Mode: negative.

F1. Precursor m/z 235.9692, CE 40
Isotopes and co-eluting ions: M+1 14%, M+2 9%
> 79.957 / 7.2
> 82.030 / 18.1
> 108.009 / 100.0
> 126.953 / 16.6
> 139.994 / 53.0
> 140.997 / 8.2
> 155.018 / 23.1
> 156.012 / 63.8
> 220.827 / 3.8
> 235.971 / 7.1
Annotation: Tentative composition C6H6NO5S2-. Estimated probability 0.51. tR 9.2 min.
Peak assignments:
82.030 C4H4NO-
126.953 CH3O3S2-
139.994 C6H4O2S-•
156.012 C6H6NO2S-
235.971 C6H6NO5S2- (precursor)

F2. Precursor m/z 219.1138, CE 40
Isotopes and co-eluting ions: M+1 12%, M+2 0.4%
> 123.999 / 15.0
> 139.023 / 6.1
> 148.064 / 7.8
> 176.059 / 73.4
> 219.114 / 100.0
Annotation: C12H15N2O2-; most likely C12H16N2O2 as [M-H]-. No structure assigned. Estimated probability 0.87. tR 9.2 min.
Peak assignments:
148.064 C8H8N2O-•
176.059 C9H8N2O2-•
219.114 C12H15N2O2- (precursor)

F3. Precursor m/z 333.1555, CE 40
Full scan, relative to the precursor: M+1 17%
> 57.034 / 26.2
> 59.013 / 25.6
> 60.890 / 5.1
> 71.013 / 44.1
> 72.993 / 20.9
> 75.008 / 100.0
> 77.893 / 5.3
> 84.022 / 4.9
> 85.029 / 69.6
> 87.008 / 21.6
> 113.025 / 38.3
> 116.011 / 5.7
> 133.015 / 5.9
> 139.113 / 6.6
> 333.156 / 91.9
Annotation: C15H25O8-; most likely C15H26O8 as [M-H]-. No structure assigned. Estimated probability 0.97. tR 9.2 min.
Peak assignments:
57.034 C3H5O-
59.013 C2H3O2-
71.013 C3H3O2-
72.993 C2HO3-
75.008 C2H3O3-
85.029 C4H5O2-
87.008 C3H3O3-
113.025 C5H5O3-
133.015 C4H5O5-
139.113 C9H15O-
333.156 C15H25O8- (precursor)

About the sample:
Species: Canis lupus familiaris
Instrument: Thermo Q Exactive Orbitrap
Study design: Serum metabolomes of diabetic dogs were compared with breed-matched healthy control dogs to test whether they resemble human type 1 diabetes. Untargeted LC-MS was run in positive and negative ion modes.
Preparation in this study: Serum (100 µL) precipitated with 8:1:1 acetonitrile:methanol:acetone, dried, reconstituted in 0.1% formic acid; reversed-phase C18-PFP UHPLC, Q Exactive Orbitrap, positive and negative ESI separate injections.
Material: serum
This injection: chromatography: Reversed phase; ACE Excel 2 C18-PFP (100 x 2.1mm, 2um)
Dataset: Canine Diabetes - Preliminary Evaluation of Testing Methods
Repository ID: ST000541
